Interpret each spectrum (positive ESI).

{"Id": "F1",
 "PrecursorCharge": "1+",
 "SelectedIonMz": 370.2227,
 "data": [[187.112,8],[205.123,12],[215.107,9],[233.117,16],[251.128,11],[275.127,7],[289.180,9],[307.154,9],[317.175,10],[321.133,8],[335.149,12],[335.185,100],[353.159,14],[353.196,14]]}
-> Likely formula C19H28O6 ([M+NH4]+, ion C19H32NO6+). Observed at 7.3 min.
Peak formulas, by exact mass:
187.112 C13H15O+
205.123 C13H17O2+
251.128 C14H19O4+
275.127 C16H19O4+ (loss of C3H13NO2)
289.180 C18H25O3+ (loss of CH7NO3)
307.154 C17H23O5+ (loss of C2H9NO)
317.175 C19H25O4+ (loss of 2 H2O + NH3)
335.185 C19H27O5+ (loss of H2O + NH3)
353.196 C19H29O6+ (loss of NH3)

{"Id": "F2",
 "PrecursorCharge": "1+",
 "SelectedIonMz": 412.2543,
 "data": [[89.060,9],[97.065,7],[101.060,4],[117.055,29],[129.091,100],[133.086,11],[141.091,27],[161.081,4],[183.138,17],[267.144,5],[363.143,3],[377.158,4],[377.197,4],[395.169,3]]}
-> Likely formula C18H34O9 ([M+NH4]+, ion C18H38NO9+). Class: Carboxylic acids and derivatives. Observed at 7.2 min.
Peak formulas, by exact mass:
89.060 C4H9O2+
97.065 C6H9O+
101.060 C5H9O2+
117.055 C5H9O3+
129.091 C7H13O2+
133.086 C6H13O3+
141.091 C8H13O2+
161.081 C7H13O4+
183.138 C11H19O2+
267.144 C11H23O7+

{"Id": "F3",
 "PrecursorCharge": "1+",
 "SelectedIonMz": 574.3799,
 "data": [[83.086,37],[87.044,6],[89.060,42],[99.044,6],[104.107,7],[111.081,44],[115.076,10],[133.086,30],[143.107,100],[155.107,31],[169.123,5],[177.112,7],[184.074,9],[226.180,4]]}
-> Likely formula C26H52O12 ([M+NH4]+, ion C26H56NO12+). Observed at 7.2 min.
Peak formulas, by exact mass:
83.086 C6H11+
87.044 C4H7O2+
89.060 C4H9O2+
99.044 C5H7O2+
111.081 C7H11O+
115.076 C6H11O2+
133.086 C6H13O3+
143.107 C8H15O2+
155.107 C9H15O2+
169.123 C10H17O2+
177.112 C8H17O4+
226.180 C13H24NO2+

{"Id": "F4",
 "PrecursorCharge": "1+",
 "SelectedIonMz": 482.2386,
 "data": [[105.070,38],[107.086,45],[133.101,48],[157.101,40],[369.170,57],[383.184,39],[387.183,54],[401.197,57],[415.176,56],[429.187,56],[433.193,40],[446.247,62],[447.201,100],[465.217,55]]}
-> Likely formula C24H32O9 ([M+NH4]+, ion C24H36NO9+). Observed at 7.2 min.
Peak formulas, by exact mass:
105.070 C8H9+
107.086 C8H11+
133.101 C10H13+
157.101 C12H13+
369.170 C22H25O5+
401.197 C23H29O6+ (loss of CH7NO3)
415.176 C23H27O7+ (loss of CH9NO2)
447.201 C24H31O8+ (loss of H2O + NH3)

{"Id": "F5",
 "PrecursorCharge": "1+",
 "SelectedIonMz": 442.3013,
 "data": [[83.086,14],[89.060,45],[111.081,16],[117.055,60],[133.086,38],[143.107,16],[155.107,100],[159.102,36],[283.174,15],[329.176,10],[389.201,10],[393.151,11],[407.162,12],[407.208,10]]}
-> Likely formula C20H40O9 ([M+NH4]+, ion C20H44NO9+). Observed at 7.3 min.
Peak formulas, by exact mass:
83.086 C6H11+
89.060 C4H9O2+
111.081 C7H11O+
117.055 C5H9O3+
133.086 C6H13O3+
143.107 C8H15O2+
155.107 C9H15O2+
159.102 C8H15O3+

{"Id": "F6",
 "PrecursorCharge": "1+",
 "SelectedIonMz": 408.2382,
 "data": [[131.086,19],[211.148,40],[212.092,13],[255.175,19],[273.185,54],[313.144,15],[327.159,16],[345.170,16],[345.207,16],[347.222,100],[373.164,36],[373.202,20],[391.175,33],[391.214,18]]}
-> Likely formula C22H30O6 ([M+NH4]+, ion C22H34NO6+). Observed at 7.2 min.
Peak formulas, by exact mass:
131.086 C10H11+
211.148 C16H19+
212.092 C10H14NO4+
255.175 C18H23O+
273.185 C18H25O2+
313.144 C19H21O4+ (loss of C3H13NO2)
327.159 C20H23O4+ (loss of C2H11NO2)
345.170 C20H25O5+ (loss of C2H9NO)
345.207 C21H29O4+ (loss of CH5NO2)
347.222 C21H31O4+ (loss of CH3NO2)

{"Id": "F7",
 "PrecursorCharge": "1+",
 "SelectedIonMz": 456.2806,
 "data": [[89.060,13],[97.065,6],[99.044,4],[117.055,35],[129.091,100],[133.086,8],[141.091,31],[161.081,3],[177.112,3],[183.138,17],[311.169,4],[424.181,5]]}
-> Likely formula C20H38O10 ([M+NH4]+, ion C20H42NO10+). Class: Carboxylic acids and derivatives. Observed at 7.3 min.
Peak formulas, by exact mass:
89.060 C4H9O2+
97.065 C6H9O+
117.055 C5H9O3+
129.091 C7H13O2+
133.086 C6H13O3+
141.091 C8H13O2+
183.138 C11H19O2+

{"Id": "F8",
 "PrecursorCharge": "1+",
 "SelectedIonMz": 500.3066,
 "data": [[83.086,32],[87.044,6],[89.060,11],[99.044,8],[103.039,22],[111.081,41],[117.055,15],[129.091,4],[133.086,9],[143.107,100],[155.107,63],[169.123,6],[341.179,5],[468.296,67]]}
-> Likely formula C22H42O11 ([M+NH4]+, ion C22H46NO11+). Class: Carboxylic acids and derivatives. Observed at 7.2 min.
Peak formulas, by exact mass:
83.086 C6H11+
87.044 C4H7O2+
89.060 C4H9O2+
99.044 C5H7O2+
103.039 C4H7O3+
111.081 C7H11O+
117.055 C5H9O3+
129.091 C7H13O2+
133.086 C6H13O3+
143.107 C8H15O2+
155.107 C9H15O2+
169.123 C10H17O2+

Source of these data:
Source given for the study: Ocean Environmental Samples
Acquired on: Q Exactive
Run details: method: Q Exactive
Dataset: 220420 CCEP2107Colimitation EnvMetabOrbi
